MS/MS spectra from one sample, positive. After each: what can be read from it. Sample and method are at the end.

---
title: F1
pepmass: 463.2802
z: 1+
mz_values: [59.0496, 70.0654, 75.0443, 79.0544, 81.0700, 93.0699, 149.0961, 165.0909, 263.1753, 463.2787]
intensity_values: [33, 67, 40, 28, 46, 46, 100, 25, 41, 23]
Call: Ion formula C25H39N2O6+; adduct and structure open. Confidence 0.97. Retention time: 240 s.
Peaks: 59.0496 = C3H7O+ | 70.0654 = C4H8N+ | 75.0443 = C3H7O2+ | 79.0544 = C6H7+ | 81.0700 = C6H9+ | 93.0699 = C7H9+ | 149.0961 = C10H13O+ | 165.0909 = C10H13O2+ | 263.1753 = C15H23N2O2+ | 463.2787 = C25H39N2O6+ (precursor)

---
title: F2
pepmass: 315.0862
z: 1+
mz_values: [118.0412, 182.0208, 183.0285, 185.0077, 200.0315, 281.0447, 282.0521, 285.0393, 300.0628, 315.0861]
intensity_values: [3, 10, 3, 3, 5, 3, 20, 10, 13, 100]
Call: C17H15O6+; most likely C17H14O6 as [M+H]+. No structure assigned. Confidence 0.97. Retention time: 247 s.
Peaks: 118.0412 = C8H6O+• | 182.0208 = C8H6O5+• | 183.0285 = C8H7O5+ | 185.0077 = C7H5O6+ | 200.0315 = C8H8O6+• | 281.0447 = C16H9O5+ | 282.0521 = C16H10O5+• | 285.0393 = C15H9O6+ | 300.0628 = C16H12O6+• | 315.0861 = C17H15O6+ (precursor)

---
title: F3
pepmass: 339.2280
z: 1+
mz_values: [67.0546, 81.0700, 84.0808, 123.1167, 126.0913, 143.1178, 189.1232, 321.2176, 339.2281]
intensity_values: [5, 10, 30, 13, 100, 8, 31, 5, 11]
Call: C18H31N2O4+; most likely C18H30N2O4 as [M+H]+. No structure assigned. Likely class: Carboxylic acids and derivatives. Confidence 0.92. Retention time: 242 s.
Peaks: 67.0546 = C5H7+ | 81.0700 = C6H9+ | 84.0808 = C5H10N+ | 123.1167 = C9H15+ | 126.0913 = C7H12NO+ | 143.1178 = C7H15N2O+ | 189.1232 = C8H17N2O3+ | 321.2176 = C18H29N2O3+ | 339.2281 = C18H31N2O4+ (precursor)

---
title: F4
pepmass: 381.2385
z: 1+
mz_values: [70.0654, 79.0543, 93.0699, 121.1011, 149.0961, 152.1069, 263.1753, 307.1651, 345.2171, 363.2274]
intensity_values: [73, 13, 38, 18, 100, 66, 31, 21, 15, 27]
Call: C20H33N2O5+; most likely C20H32N2O5 as [M+H]+. No structure assigned. Confidence 0.78. Retention time: 241 s.
Peaks: 70.0654 = C4H8N+ | 79.0543 = C6H7+ | 93.0699 = C7H9+ | 121.1011 = C9H13+ | 149.0961 = C10H13O+ | 152.1069 = C9H14NO+ | 263.1753 = C15H23N2O2+ | 307.1651 = C16H23N2O4+ | 345.2171 = C20H29N2O3+ | 363.2274 = C20H31N2O4+

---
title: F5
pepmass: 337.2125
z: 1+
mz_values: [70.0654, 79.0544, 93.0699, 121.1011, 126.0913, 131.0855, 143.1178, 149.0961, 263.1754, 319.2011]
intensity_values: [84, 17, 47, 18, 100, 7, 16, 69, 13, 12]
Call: C18H29N2O4+; most likely C18H28N2O4 as [M+H]+. No structure assigned. Confidence 0.76. Retention time: 246 s.
Peaks: 70.0654 = C4H8N+ | 79.0544 = C6H7+ | 93.0699 = C7H9+ | 121.1011 = C9H13+ | 126.0913 = C7H12NO+ | 131.0855 = C10H11+ | 143.1178 = C7H15N2O+ | 149.0961 = C10H13O+ | 263.1754 = C15H23N2O2+ | 319.2011 = C18H27N2O3+

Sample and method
Source given for the study: environmental samples
Mass spectrometer: Q Exactive
Study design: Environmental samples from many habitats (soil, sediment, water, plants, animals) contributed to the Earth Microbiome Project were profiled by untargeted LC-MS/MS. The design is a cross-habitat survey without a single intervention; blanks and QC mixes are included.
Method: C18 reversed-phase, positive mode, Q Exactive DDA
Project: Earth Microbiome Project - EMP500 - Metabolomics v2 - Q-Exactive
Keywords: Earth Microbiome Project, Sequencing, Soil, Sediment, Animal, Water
